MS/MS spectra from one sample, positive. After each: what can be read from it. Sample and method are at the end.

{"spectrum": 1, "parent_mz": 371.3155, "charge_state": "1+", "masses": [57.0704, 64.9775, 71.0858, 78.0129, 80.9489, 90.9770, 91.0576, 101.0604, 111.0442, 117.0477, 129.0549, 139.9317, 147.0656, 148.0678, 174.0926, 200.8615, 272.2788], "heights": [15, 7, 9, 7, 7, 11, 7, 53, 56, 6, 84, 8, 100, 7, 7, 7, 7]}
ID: C22H42O4, [M+H]+: Di(2-ethylhexyl) adipate or an isomer (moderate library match). CCCCC(CC)COC(=O)CCCCC(=O)OCC(CC)CCCC. Retention 541 s.
Annotated peaks: 147.0656 C6H11O4+; 129.0549 C6H9O3+; 111.0442 C6H7O2+; 101.0604 C5H9O2+; 71.0858 C5H11+; 57.0704 C4H9+

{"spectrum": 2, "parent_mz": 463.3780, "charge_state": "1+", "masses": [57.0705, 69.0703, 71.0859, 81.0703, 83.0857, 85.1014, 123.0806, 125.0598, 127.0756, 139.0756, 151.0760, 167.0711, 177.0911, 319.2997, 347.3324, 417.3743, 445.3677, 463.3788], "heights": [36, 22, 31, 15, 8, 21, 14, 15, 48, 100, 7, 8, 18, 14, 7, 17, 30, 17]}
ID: The ion is C29H51O4+. Estimated probability 0.98. Retention 553 s.
Annotated peaks: 463.3788 precursor; 445.3677 C29H49O3+ loss of H2O; 417.3743 C28H49O2+ loss of CH2O2; 347.3324 C24H43O+; 319.2997 C22H39O+; 177.0911 C11H13O2+; 167.0711 C9H11O3+; 151.0760 C9H11O2+; 139.0756 C8H11O2+; 127.0756 C7H11O2+; 125.0598 C7H9O2+; 123.0806 C8H11O+; 85.1014 C6H13+; 83.0857 C6H11+; 81.0703 C6H9+; 71.0859 C5H11+; 69.0703 C5H9+; 57.0705 C4H9+

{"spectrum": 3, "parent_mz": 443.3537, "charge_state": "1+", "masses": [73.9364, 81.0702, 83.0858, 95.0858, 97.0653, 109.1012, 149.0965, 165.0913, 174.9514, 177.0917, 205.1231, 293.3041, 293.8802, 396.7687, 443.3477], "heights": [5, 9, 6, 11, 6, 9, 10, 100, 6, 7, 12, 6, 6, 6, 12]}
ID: The ion is C29H47O3+. Estimated probability 1.00. Retention 505 s.
Candidates, with the chance of each: 13'-carboxy-alpha-tocopherol, Cc1c(C)c2c(c(C)c1O)CCC(C)(CCCC(C)CCCC(C)CCCC(C)C(=O)O)O2 as [M+H-H2O]+, p=0.09; CC(C=O)=CCCC(C)CCCC(C)CCCC1(C)CCc2c(C)c(O)c(C)c(C)c2O1 as [M+H]+ (in silico), p=0.03; other, p=0.88
Annotated peaks: 443.3477 precursor; 205.1231 C13H17O2+; 177.0917 C11H13O2+; 165.0913 C10H13O2+; 149.0965 C10H13O+; 109.1012 C8H13+; 97.0653 C6H9O+; 95.0858 C7H11+; 83.0858 C6H11+; 81.0702 C6H9+

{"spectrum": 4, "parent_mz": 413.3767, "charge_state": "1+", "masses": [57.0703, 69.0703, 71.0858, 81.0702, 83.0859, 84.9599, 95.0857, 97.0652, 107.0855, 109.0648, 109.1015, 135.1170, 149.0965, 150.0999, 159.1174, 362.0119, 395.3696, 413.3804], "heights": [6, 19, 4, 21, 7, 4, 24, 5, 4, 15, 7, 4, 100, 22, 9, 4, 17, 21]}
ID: The ion is C29H49O+. Class: Prenol lipids. Estimated probability 0.99. Retention 497 s.
Annotated peaks: 413.3804 precursor; 395.3696 C29H47+ loss of H2O; 159.1174 C12H15+; 149.0965 C10H13O+; 135.1170 C10H15+; 109.1015 C8H13+; 109.0648 C7H9O+; 107.0855 C8H11+; 97.0652 C6H9O+; 95.0857 C7H11+; 83.0859 C6H11+; 81.0702 C6H9+; 71.0858 C5H11+; 69.0703 C5H9+; 57.0703 C4H9+

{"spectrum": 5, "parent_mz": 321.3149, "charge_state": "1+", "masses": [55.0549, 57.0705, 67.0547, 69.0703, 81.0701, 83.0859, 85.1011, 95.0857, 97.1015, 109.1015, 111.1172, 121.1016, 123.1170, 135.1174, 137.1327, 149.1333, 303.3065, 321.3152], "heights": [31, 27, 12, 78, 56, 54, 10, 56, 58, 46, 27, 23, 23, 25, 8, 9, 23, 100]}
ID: The ion is C22H41O+. Estimated probability 1.00. Retention 541 s.
Annotated peaks: 321.3152 precursor; 149.1333 C11H17+; 137.1327 C10H17+; 135.1174 C10H15+; 123.1170 C9H15+; 121.1016 C9H13+; 111.1172 C8H15+; 109.1015 C8H13+; 97.1015 C7H13+; 95.0857 C7H11+; 85.1011 C6H13+; 83.0859 C6H11+; 81.0701 C6H9+; 69.0703 C5H9+; 67.0547 C5H7+; 57.0705 C4H9+; 55.0549 C4H7+

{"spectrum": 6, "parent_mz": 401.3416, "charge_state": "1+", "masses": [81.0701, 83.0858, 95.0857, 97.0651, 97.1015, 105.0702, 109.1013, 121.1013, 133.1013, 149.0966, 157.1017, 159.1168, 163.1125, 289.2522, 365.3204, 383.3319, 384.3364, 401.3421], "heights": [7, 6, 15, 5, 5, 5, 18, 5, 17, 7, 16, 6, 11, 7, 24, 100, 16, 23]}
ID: The ion is C27H45O2+. Class: Steroids and steroid derivatives. Estimated probability 1.00. Retention 506 s.
Annotated peaks: 401.3421 precursor; 383.3319 C27H43O+ loss of H2O; 365.3204 C27H41+ loss of 2 H2O; 289.2522 C20H33O+; 163.1125 C11H15O+; 159.1168 C12H15+; 157.1017 C12H13+; 149.0966 C10H13O+; 133.1013 C10H13+; 121.1013 C9H13+; 109.1013 C8H13+; 105.0702 C8H9+; 97.1015 C7H13+; 97.0651 C6H9O+; 95.0857 C7H11+; 83.0858 C6H11+; 81.0701 C6H9+

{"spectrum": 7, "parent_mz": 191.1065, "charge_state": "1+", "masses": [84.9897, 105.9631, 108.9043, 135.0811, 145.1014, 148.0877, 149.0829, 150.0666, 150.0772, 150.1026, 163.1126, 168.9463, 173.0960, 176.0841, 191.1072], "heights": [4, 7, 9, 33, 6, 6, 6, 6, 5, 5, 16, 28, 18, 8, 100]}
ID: The ion is C12H15O2+. Estimated probability 0.98. Retention 549 s.
Candidates for C12H14O2 [M+H]+, with the chance of each: 5-hydroxy-2,4,6-trimethyl-2,3-dihydroinden-1-one, Cc1cc2c(c(C)c1O)CC(C)C2=O, p=0.10; 2,5,7-trimethyl-4H-chromen-3-one, Cc1cc(C)c2c(c1)OC(C)C(=O)C2, p=0.03; other, p=0.87
Annotated peaks: 191.1072 precursor; 176.0841 C11H12O2+•; 173.0960 C12H13O+ loss of H2O; 163.1126 C11H15O+ loss of CO; 148.0877 C10H12O+•; 145.1014 C11H13+ loss of CH2O2; 135.0811 C9H11O+ loss of C3H4O

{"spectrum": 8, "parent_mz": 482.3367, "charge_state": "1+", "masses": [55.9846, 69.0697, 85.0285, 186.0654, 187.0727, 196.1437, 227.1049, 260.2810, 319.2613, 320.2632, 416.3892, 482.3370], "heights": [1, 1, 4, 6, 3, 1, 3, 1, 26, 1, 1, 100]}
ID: Unassigned. Retention 509 s.

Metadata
Source: Homo sapiens
Acquired on: Q Exactive
Preparation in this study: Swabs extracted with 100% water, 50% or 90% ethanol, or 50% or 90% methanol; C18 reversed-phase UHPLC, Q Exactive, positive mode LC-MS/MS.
Sample: material: feces; method: C18 RP-UHPLC Q Exactive positive
Study: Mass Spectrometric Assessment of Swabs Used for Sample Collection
Tags: Swab, metabolomics, GNPS, feces
MassIVE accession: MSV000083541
